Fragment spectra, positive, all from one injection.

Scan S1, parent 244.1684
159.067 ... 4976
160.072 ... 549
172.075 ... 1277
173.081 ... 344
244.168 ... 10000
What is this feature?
Best structure, with high confidence: HHQ, CCCCCCCc1cc(=O)c2ccccc2[nH]1 (C16H21NO, [M+H]+). Likely class: Quinolines and derivatives. It comes off at 5.3 min.
Peaks:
  244.168: C16H22NO+ precursor
  172.075: C11H10NO+ (piece *CCc1cc(=O)c2ccccc2[nH]1)
  159.067: C10H9NO+•
Structure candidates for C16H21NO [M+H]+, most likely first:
  HHQ, CCCCCCCc1cc(=O)c2ccccc2[nH]1 1.00
  none of these 0.00

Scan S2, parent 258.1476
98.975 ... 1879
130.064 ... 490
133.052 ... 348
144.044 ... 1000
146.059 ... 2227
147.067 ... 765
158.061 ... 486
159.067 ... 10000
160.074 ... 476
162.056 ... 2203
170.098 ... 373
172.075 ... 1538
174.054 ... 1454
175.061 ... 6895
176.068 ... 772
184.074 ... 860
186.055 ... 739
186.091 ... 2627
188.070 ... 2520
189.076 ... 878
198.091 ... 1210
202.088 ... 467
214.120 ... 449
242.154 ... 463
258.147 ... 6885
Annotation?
Likely formula C16H19NO2 ([M+H]+, ion C16H20NO2+). It comes off at 5.3 min.
Peaks:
  258.147: C16H20NO2+ precursor
  198.091: C13H12NO+
  188.070: C11H10NO2+
  186.091: C12H12NO+
  186.055: C11H8NO2+
  175.061: C10H9NO2+•
  174.054: C10H8NO2+
  172.075: C11H10NO+
  159.067: C10H9NO+•
  146.059: C9H8NO+
  144.044: C9H6NO+
  130.064: C9H8N+

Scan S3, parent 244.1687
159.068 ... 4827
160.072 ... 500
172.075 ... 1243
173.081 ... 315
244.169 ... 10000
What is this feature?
Best structure, with high confidence: HHQ, CCCCCCCc1cc(=O)c2ccccc2[nH]1 (C16H21NO, [M+H]+). It comes off at 5.3 min.
Peaks:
  244.169: C16H22NO+ precursor
  172.075: C11H10NO+ (piece *CCc1cc(=O)c2ccccc2[nH]1)
  159.068: C10H9NO+•
Structure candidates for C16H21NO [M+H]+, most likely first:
  HHQ, CCCCCCCc1cc(=O)c2ccccc2[nH]1 1.00
  none of these 0.00

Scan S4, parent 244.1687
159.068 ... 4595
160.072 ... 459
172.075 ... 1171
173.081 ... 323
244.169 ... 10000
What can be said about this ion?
Best structure, with high confidence: HHQ, CCCCCCCc1cc(=O)c2ccccc2[nH]1 (C16H21NO, [M+H]+). Likely class: Quinolines and derivatives. It comes off at 5.3 min.
Peaks:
  244.169: C16H22NO+ precursor
  172.075: C11H10NO+ (piece *CCc1cc(=O)c2ccccc2[nH]1)
  159.068: C10H9NO+•
Structure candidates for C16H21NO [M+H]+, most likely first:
  HHQ, CCCCCCCc1cc(=O)c2ccccc2[nH]1 1.00
  none of these 0.00

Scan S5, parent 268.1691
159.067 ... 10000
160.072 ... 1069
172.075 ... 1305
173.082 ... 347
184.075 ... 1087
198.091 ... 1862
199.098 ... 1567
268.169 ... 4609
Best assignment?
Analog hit: 2-(hept-2-en-1-yl)quinolin-4(1H)-one | CCCCC=CCc1cc(=O)c2ccccc2[nH]1 | [M+H]+ | delta +26.0157 | +C2H2. Formula C18H21NO, [M+H]+. Likely change: C2H2 more (two carbons and a double bond). The formula is firmer than the structure. It comes off at 5.4 min.
Peaks:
  268.169: C18H22NO+ precursor
  199.098: C13H13NO+•
  198.091: C13H12NO+
  184.075: C12H10NO+
  172.075: C11H10NO+
  159.067: C10H9NO+•

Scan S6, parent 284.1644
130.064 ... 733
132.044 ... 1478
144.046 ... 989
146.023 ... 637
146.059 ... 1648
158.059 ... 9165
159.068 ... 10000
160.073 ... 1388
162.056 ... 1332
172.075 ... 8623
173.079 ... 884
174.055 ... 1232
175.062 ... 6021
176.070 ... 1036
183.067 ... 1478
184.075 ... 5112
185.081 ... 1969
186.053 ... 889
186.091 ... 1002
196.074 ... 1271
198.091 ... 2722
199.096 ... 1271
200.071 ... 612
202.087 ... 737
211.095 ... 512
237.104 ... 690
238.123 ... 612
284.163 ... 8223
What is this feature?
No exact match. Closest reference: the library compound, CCCCCC=CCc1c(C)c(O)c2ccccc2[n+]1[O-] ([M+H]+ 286.1802), shifted by -2.0157 (-H2). Ion C18H22NO2+, neutral C18H21NO2. Likely change: two fewer hydrogens (one more ring or double bond). Treat the relationship as a lead only. It comes off at 5.4 min.
Peaks:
  284.163: C18H22NO2+ precursor
  238.123: C16H16NO+
  200.071: C12H10NO2+
  198.091: C13H12NO+
  186.091: C12H12NO+
  184.075: C12H10NO+
  183.067: C12H9NO+•
  176.070: C10H10NO2+
  175.062: C10H9NO2+•
  174.055: C10H8NO2+
  172.075: C11H10NO+
  159.068: C10H9NO+•
  158.059: C10H8NO+
  146.059: C9H8NO+
  132.044: C8H6NO+

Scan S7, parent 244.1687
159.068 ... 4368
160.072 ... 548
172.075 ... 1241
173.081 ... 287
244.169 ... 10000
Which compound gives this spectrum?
Best structure, with high confidence: HHQ, CCCCCCCc1cc(=O)c2ccccc2[nH]1 (C16H21NO, [M+H]+). Likely class: Quinolines and derivatives. It comes off at 5.4 min.
Peaks:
  244.169: C16H22NO+ precursor
  172.075: C11H10NO+ (piece *CCc1cc(=O)c2ccccc2[nH]1)
  159.068: C10H9NO+•
Structure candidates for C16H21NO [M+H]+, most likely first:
  HHQ, CCCCCCCc1cc(=O)c2ccccc2[nH]1 1.00
  none of these 0.00

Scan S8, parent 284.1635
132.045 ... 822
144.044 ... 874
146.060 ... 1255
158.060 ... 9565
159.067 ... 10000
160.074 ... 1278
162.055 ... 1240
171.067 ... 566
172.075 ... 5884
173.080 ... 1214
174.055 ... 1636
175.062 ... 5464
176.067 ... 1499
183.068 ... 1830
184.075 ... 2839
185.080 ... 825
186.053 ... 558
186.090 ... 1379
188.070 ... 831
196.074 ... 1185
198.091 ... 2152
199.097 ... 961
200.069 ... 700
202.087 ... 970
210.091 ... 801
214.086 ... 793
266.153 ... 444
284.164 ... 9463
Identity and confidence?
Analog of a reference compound (CCCCCC=CCc1c(C)c(O)c2ccccc2[n+]1[O-]); mass difference -2.0157, -H2. That gives C18H21NO2 ([M+H]+). Likely change: two fewer hydrogens (one more ring or double bond). The link is tentative. It comes off at 5.4 min.
Peaks:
  284.164: C18H22NO2+ precursor
  266.153: C18H20NO+
  214.086: C13H12NO2+
  210.091: C14H12NO+
  198.091: C13H12NO+
  196.074: C13H10NO+
  188.070: C11H10NO2+
  186.090: C12H12NO+
  184.075: C12H10NO+
  183.068: C12H9NO+•
  175.062: C10H9NO2+•
  174.055: C10H8NO2+
  172.075: C11H10NO+
  162.055: C9H8NO2+
  159.067: C10H9NO+•
  158.060: C10H8NO+
  146.060: C9H8NO+
  144.044: C9H6NO+

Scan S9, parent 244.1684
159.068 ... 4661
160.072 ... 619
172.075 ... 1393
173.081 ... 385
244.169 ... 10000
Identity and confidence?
Best structure, with high confidence: HHQ, CCCCCCCc1cc(=O)c2ccccc2[nH]1 (C16H21NO, [M+H]+). Likely class: Quinolines and derivatives. It comes off at 5.4 min.
Peaks:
  244.169: C16H22NO+ precursor
  172.075: C11H10NO+ (piece *CCc1cc(=O)c2ccccc2[nH]1)
  159.068: C10H9NO+•
Structure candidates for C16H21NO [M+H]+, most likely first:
  HHQ, CCCCCCCc1cc(=O)c2ccccc2[nH]1 1.00
  none of these 0.00

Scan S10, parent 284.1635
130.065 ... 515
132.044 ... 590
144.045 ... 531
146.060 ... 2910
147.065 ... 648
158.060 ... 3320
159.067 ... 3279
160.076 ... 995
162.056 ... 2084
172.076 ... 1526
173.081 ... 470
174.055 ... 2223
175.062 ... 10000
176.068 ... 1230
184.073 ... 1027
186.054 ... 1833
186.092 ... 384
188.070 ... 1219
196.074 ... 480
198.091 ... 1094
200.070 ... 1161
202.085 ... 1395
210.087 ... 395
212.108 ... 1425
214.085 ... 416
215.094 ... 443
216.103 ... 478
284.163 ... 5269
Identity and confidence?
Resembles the [M+H]+ spectrum of a known compound (CCCCCC=CCc1c(C)c(O)c2ccccc2[n+]1[O-], m/z 286.1802); the precursor differs by -H2. That gives C18H21NO2 ([M+H]+). The scaffold is a hypothesis. It comes off at 5.7 min.
Peaks:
  284.163: C18H22NO2+ precursor
  214.085: C13H12NO2+
  202.085: C12H12NO2+
  200.070: C12H10NO2+
  198.091: C13H12NO+
  188.070: C11H10NO2+
  186.054: C11H8NO2+
  175.062: C10H9NO2+•
  174.055: C10H8NO2+
  172.076: C11H10NO+
  159.067: C10H9NO+•
  158.060: C10H8NO+
  146.060: C9H8NO+
  132.044: C8H6NO+
  130.065: C9H8N+

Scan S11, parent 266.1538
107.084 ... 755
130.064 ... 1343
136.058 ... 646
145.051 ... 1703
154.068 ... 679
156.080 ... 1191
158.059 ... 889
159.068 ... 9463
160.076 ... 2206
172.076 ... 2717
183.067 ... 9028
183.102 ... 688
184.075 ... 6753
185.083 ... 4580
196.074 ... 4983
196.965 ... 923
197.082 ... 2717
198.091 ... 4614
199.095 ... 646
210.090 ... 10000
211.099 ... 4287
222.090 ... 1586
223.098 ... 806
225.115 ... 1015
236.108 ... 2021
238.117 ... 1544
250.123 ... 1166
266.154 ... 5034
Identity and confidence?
Best formula C18H19NO as [M+H]+; not identified further. It comes off at 5.7 min.
Peaks:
  266.154: C18H20NO+ precursor
  222.090: C15H12NO+
  211.099: C14H13NO+•
  210.090: C14H12NO+
  198.091: C13H12NO+
  197.082: C13H11NO+•
  196.074: C13H10NO+
  185.083: C12H11NO+•
  184.075: C12H10NO+
  183.067: C12H9NO+•
  172.076: C11H10NO+
  160.076: C10H10NO+
  159.068: C10H9NO+•
  158.059: C10H8NO+
  156.080: C11H10N+
  145.051: C9H7NO+•
  130.064: C9H8N+

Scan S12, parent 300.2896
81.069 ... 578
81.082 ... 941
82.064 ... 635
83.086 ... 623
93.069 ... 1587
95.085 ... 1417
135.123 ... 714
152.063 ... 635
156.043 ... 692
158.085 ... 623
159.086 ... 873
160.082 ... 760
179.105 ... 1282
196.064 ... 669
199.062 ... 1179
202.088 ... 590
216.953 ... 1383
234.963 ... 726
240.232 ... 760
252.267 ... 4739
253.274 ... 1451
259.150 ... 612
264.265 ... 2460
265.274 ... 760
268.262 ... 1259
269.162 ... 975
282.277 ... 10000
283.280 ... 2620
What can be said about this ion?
The ion is C18H38NO2+. It comes off at 5.8 min.
Peaks:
  282.277: C18H36NO+
  268.262: C17H34NO+
  252.267: C17H34N+
  240.232: C15H30NO+
  95.085: C7H11+
  93.069: C7H9+
  83.086: C6H11+
  82.064: C5H8N+
  81.069: C6H9+

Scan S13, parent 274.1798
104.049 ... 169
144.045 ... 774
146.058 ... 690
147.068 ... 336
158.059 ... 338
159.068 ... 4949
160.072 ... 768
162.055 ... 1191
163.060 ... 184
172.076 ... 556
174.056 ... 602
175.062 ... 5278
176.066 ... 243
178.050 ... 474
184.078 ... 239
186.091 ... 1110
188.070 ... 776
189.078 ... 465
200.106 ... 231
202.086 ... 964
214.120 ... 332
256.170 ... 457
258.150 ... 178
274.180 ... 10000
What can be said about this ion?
Likely formula C17H23NO2 ([M+H]+, ion C17H24NO2+). It comes off at 5.8 min.
Peaks:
  274.180: C17H24NO2+ precursor
  202.086: C12H12NO2+
  200.106: C13H14NO+
  188.070: C11H10NO2+
  186.091: C12H12NO+
  175.062: C10H9NO2+•
  172.076: C11H10NO+
  162.055: C9H8NO2+
  159.068: C10H9NO+•
  158.059: C10H8NO+
  144.045: C9H6NO+
Structure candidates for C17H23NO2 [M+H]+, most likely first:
  2-n-octyl-4-hydroxyquinoline N-oxide, CCCCCCCCc1cc(O)c2ccccc2[n+]1[O-] 0.48
  2-heptyl-1-methoxy-4(1H)-quinolinone, CCCCCCCc1cc(=O)c2ccccc2n1OC 0.05
  none of these 0.47

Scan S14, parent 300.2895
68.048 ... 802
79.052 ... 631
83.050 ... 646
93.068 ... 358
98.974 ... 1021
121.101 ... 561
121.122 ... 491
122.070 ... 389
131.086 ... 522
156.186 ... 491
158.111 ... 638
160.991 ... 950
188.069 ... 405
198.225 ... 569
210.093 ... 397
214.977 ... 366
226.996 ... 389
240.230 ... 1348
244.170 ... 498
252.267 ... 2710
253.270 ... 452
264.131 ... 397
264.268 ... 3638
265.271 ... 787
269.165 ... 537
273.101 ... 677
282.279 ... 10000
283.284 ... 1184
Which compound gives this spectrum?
The ion is C18H38NO2+. It comes off at 5.8 min.
Peaks:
  282.279: C18H36NO+
  264.268: C18H34N+
  252.267: C17H34N+
  240.230: C15H30NO+
  121.101: C9H13+
  68.048: C4H6N+

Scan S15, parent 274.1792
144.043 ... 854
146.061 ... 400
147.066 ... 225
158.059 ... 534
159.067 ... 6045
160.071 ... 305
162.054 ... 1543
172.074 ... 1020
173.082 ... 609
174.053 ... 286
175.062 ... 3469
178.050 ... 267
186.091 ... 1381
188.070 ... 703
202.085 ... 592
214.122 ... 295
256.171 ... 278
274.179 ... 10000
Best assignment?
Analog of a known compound (CCCCCC=CCc1c(C)c(O)c2ccccc2[n+]1[O-]); mass difference -12.0000, -C. Formula C17H23NO2, [M+H]+. Treat the relationship as a lead only. It comes off at 5.8 min.
Peaks:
  274.179: C17H24NO2+ precursor
  214.122: C14H16NO+
  202.085: C12H12NO2+
  188.070: C11H10NO2+
  186.091: C12H12NO+
  175.062: C10H9NO2+•
  174.053: C10H8NO2+
  173.082: C11H11NO+•
  172.074: C11H10NO+
  162.054: C9H8NO2+
  159.067: C10H9NO+•
  158.059: C10H8NO+
  144.043: C9H6NO+

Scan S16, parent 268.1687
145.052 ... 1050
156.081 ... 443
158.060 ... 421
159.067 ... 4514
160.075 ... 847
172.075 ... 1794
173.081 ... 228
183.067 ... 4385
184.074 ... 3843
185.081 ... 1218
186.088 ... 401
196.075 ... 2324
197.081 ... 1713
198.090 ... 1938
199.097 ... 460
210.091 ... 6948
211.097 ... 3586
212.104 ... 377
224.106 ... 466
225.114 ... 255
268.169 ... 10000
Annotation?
Level 4: C18H21NO | [M+H]+. It comes off at 5.8 min.
Peaks:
  268.169: C18H22NO+ precursor
  224.106: C15H14NO+
  210.091: C14H12NO+
  198.090: C13H12NO+
  196.075: C13H10NO+
  184.074: C12H10NO+
  183.067: C12H9NO+•
  172.075: C11H10NO+
  160.075: C10H10NO+
  159.067: C10H9NO+•
  158.060: C10H8NO+
  156.081: C11H10N+
  145.052: C9H7NO+•

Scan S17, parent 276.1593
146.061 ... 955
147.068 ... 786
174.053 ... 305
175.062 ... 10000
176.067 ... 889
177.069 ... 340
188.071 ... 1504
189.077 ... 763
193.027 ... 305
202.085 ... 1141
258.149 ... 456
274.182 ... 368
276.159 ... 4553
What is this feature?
Likely formula C16H21NO3 ([M+H]+, ion C16H22NO3+). Likely class: Quinolines and derivatives. It comes off at 6.0 min.
Peaks:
  276.159: C16H22NO3+ precursor
  258.149: C16H20NO2+
  202.085: C12H12NO2+
  188.071: C11H10NO2+
  175.062: C10H9NO2+•
Structure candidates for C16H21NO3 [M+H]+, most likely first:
  CCCCCCCc1c(O)c(O)c2ccccc2[n+]1[O-] (in silico) 0.10
  3-hydroxy-2-(7-hydroxyheptyl)-1H-quinolin-4-one, OCCCCCCCc1nc2ccccc2c(O)c1O (in silico) 0.03
  none of these 0.87

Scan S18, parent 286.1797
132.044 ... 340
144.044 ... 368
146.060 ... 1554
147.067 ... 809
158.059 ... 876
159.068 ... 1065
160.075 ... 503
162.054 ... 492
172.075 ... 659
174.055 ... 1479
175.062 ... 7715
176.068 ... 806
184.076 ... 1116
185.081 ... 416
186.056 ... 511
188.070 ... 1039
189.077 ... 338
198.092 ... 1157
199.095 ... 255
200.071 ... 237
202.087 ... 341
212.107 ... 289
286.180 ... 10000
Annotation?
Level 3: C18H23NO2 | [M+H]+ | CCCCCC=CCc1c(C)c(O)c2ccccc2[n+]1[O-] or isomer. It comes off at 6.0 min.
Peaks:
  286.180: C18H24NO2+ precursor
  212.107: C14H14NO+
  198.092: C13H12NO+
  188.070: C11H10NO2+
  184.076: C12H10NO+
  175.062: C10H9NO2+•
  174.055: C10H8NO2+
  172.075: C11H10NO+
  162.054: C9H8NO2+
  160.075: C10H10NO+
  159.068: C10H9NO+•
  158.059: C10H8NO+
  146.060: C9H8NO+
  144.044: C9H6NO+
  132.044: C8H6NO+

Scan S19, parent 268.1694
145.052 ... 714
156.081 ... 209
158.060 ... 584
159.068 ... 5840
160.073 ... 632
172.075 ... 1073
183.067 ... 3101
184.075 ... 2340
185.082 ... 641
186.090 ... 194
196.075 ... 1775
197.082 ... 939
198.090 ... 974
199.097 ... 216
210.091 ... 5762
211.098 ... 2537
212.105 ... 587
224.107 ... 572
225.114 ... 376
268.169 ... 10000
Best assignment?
Precursor ion composition C18H22NO+; no structure assigned. It comes off at 6.0 min.
Peaks:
  268.169: C18H22NO+ precursor
  224.107: C15H14NO+
  211.098: C14H13NO+•
  210.091: C14H12NO+
  198.090: C13H12NO+
  197.082: C13H11NO+•
  196.075: C13H10NO+
  185.082: C12H11NO+•
  184.075: C12H10NO+
  183.067: C12H9NO+•
  172.075: C11H10NO+
  159.068: C10H9NO+•
  158.060: C10H8NO+
  145.052: C9H7NO+•

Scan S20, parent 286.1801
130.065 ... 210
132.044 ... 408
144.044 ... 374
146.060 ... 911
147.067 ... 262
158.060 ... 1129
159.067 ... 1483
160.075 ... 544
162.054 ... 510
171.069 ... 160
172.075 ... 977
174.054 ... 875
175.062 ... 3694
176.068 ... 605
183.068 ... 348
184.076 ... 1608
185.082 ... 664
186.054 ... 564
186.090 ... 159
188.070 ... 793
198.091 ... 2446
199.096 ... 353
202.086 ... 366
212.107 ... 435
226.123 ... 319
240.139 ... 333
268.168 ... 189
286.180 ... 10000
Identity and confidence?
C18H23NO2, [M+H]+, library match (level 2). SMILES CCCCCC=CCc1c(C)c(O)c2ccccc2[n+]1[O-]. It comes off at 6.0 min.
Peaks:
  286.180: C18H24NO2+ precursor
  268.168: C18H22NO+
  240.139: C16H18NO+
  226.123: C15H16NO+
  212.107: C14H14NO+
  202.086: C12H12NO2+
  198.091: C13H12NO+
  188.070: C11H10NO2+ (piece *Cc1c(C)c(O)c2ccccc2[n+]1[O-])
  186.090: C12H12NO+
  186.054: C11H8NO2+
  184.076: C12H10NO+
  175.062: C10H9NO2+•
  174.054: C10H8NO2+ (piece *c1c(C)c(O)c2ccccc2[n+]1[O-])
  172.075: C11H10NO+
  162.054: C9H8NO2+
  160.075: C10H10NO+
  159.067: C10H9NO+•
  158.060: C10H8NO+
  146.060: C9H8NO+
  144.044: C9H6NO+
  132.044: C8H6NO+
  130.065: C9H8N+

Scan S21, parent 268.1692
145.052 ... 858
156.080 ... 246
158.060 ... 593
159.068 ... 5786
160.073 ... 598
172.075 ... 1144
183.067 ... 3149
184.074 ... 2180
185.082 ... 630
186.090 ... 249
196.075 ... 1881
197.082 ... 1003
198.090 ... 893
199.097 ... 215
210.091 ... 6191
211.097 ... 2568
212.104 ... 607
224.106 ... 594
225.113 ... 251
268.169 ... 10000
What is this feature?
Formula only (level 4): ion C18H22NO+; adduct uncertain. It comes off at 6.1 min.
Peaks:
  268.169: C18H22NO+ precursor
  224.106: C15H14NO+
  211.097: C14H13NO+•
  210.091: C14H12NO+
  198.090: C13H12NO+
  197.082: C13H11NO+•
  196.075: C13H10NO+
  186.090: C12H12NO+
  184.074: C12H10NO+
  183.067: C12H9NO+•
  172.075: C11H10NO+
  159.068: C10H9NO+•
  158.060: C10H8NO+
  145.052: C9H7NO+•

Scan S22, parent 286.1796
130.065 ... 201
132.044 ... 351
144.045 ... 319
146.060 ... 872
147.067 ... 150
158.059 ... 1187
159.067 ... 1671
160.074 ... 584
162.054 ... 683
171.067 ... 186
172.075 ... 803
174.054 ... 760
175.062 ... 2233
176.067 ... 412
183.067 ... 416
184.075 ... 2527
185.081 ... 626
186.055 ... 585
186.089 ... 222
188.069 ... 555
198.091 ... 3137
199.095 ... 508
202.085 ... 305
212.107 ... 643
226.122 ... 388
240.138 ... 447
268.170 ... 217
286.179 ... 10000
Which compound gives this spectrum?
[M+H]+ of C18H23NO2; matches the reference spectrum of c1(O)c(C)c(CC=CCCCCC)[n+]([O-])c2ccccc12. It comes off at 6.1 min.
Peaks:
  286.179: C18H24NO2+ precursor
  240.138: C16H18NO+
  226.122: C15H16NO+
  212.107: C14H14NO+
  202.085: C12H12NO2+
  198.091: C13H12NO+
  188.069: C11H10NO2+ (piece *Cc1c(C)c(O)c2ccccc2[n+]1[O-])
  186.055: C11H8NO2+
  184.075: C12H10NO+
  183.067: C12H9NO+•
  175.062: C10H9NO2+•
  174.054: C10H8NO2+ (piece *c1c(C)c(O)c2ccccc2[n+]1[O-])
  172.075: C11H10NO+
  162.054: C9H8NO2+
  159.067: C10H9NO+•
  158.059: C10H8NO+
  146.060: C9H8NO+
  144.045: C9H6NO+
  132.044: C8H6NO+
  130.065: C9H8N+

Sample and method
Sample origin: Pseudomonas aeruginosa
Mass spectrometer: impact
Sample metadata: time: 72 h; porcine gastric mucin % w/v: 1; strain: PAO1; setting: static 24-well plate, 37 C; medium: ASMDM artificial sputum medium
Project: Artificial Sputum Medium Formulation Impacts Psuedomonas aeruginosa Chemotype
Tags: artificial sputum medium, ASM, Biofilm
